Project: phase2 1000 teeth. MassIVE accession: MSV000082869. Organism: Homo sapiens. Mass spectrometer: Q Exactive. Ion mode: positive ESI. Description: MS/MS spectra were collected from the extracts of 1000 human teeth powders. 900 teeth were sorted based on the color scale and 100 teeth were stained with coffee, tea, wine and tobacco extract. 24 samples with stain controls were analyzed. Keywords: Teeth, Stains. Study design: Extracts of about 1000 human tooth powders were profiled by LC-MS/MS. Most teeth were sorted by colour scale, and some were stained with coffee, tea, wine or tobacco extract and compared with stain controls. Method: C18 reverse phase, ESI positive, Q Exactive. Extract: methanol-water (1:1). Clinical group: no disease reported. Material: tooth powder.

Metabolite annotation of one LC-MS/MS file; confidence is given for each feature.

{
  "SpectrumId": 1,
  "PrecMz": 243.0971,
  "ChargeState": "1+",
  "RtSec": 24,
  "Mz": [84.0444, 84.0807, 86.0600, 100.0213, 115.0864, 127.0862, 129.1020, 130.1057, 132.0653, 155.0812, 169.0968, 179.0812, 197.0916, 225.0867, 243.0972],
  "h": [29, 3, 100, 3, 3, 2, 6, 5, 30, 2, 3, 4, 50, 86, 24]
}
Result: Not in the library, but it fragments like PyroGlu-Pro (O=C1CCC(C(=O)N2CCCC2C(=O)O)N1) offset by +15.9949 = +O. (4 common, 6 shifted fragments) That gives C10H14N2O5 ([M+H]+). Suggests an extra oxygen (hydroxylated or oxidized form). The formula is firmer than the structure.
Annotated peaks: 84.0444 = C4H6NO+; 86.0600 = C4H8NO+; 132.0653 = C5H10NO3+; 197.0916 = C9H13N2O3+ loss of CH2O2; 225.0867 = C10H13N2O4+ loss of H2O; 243.0972 = precursor

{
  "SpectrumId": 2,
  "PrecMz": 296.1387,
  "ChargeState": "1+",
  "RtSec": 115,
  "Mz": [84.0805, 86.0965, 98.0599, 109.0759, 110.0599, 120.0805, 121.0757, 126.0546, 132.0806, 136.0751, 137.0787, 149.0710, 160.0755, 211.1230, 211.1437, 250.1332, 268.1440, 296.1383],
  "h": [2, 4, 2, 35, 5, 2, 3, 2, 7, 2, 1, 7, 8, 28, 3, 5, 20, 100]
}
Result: C17H18N3O2+; most likely C17H17N3O2 as [M+H]+. No structure assigned. Class: Carboxylic acids and derivatives. Estimated probability 0.73.
Annotated peaks: 84.0805 = C5H10N+; 86.0965 = C5H12N+; 98.0599 = C5H8NO+; 109.0759 = C6H9N2+; 110.0599 = C6H8NO+; 120.0805 = C8H10N+; 121.0757 = C7H9N2+; 126.0546 = C6H8NO2+; 132.0806 = C9H10N+; 136.0751 = C8H10NO+; 149.0710 = C8H9N2O+; 160.0755 = C10H10NO+; 211.1230 = C14H15N2+ loss of C3H3NO2; 250.1332 = C16H16N3+ loss of CH2O2; 268.1440 = C16H18N3O+ loss of CO; 296.1383 = precursor
Chance of each structure for C17H17N3O2 [M+H]+: O=C1NCC(=O)N(Cc2ccccn2)C1Cc1ccccc1 (in silico) 11%; something else 89%

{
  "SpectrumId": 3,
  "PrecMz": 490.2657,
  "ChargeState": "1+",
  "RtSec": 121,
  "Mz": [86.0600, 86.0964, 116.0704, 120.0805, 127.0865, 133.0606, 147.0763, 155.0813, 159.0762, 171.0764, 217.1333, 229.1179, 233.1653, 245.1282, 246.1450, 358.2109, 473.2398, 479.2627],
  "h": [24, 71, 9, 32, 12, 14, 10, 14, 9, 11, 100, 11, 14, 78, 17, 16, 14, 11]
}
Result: C24H36N5O6+; most likely C24H35N5O6 as [M+H]+. No structure assigned. Class: Polypeptides. Estimated probability 1.00.
Annotated peaks: 86.0600 = C4H8NO+; 86.0964 = C5H12N+; 116.0704 = C5H10NO2+; 120.0805 = C8H10N+; 127.0865 = C6H11N2O+; 133.0606 = C4H9N2O3+; 147.0763 = C5H11N2O3+; 155.0813 = C7H11N2O2+; 159.0762 = C6H11N2O3+; 171.0764 = C7H11N2O3+; 217.1333 = C13H17N2O+; 229.1179 = C10H17N2O4+; 233.1653 = C14H21N2O+; 245.1282 = C14H17N2O2+; 246.1450 = C10H20N3O4+; 358.2109 = C20H28N3O3+; 473.2398 = C24H33N4O6+ loss of NH3
Chance of each structure for C24H35N5O6 [M+H]+: CC(C)CC(NC(=O)C(Cc1ccccc1)NC(=O)C1CCCN1)C(=O)NC(CC(N)=O)C(=O)O (in silico) 7%; CCC(C)C(NC(=O)C(Cc1ccccc1)NC(=O)C1CCCN1)C(=O)NC(CC(N)=O)C(=O)O (in silico) 5%; something else 88%

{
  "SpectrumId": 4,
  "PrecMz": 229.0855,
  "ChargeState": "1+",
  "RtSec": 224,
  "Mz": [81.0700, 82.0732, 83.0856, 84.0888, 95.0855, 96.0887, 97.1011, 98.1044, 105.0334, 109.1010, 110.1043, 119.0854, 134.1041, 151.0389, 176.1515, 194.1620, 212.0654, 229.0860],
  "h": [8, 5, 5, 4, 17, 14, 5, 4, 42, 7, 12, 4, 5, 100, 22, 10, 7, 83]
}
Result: C14H13O3+; most likely C14H12O3 as [M+H]+. No structure assigned. Estimated probability 0.98.
Annotated peaks: 81.0700 = C6H9+; 105.0334 = C7H5O+; 151.0389 = C8H7O3+ loss of C6H6; 229.0860 = precursor
Chance of each structure for C14H12O3 [M+H]+: oxybenzone, COc1ccc(C(=O)c2ccccc2)c(O)c1 17%; something else 83%

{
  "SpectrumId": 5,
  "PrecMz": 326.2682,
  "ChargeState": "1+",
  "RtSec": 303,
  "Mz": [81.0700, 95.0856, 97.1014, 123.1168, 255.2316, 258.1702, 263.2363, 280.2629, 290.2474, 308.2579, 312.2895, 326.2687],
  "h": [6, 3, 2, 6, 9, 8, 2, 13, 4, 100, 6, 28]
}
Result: The ion is C19H36NO3+. Estimated probability 0.98.
Annotated peaks: 81.0700 = C6H9+; 123.1168 = C9H15+; 255.2316 = C16H31O2+ loss of C3H5NO; 280.2629 = C18H34NO+ loss of CH2O2; 308.2579 = C19H34NO2+ loss of H2O; 326.2687 = precursor

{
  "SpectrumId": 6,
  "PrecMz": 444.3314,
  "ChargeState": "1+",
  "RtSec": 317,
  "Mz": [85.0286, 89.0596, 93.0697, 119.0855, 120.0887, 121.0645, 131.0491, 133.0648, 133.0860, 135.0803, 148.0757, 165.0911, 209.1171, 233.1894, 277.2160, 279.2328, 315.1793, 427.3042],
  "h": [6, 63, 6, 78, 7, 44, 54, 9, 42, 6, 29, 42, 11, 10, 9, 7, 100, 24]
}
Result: The ion is C24H46NO6+. Class: Benzene and substituted derivatives. Estimated probability 1.00.
Annotated peaks: 85.0286 = C4H5O2+; 93.0697 = C7H9+; 119.0855 = C9H11+; 121.0645 = C8H9O+; 131.0491 = C9H7O+; 133.0648 = C9H9O+; 135.0803 = C9H11O+; 165.0911 = C10H13O2+; 209.1171 = C12H17O3+; 233.1894 = C16H25O+; 279.2328 = C18H31O2+; 315.1793 = C16H27O6+; 427.3042 = C24H43O6+ loss of NH3
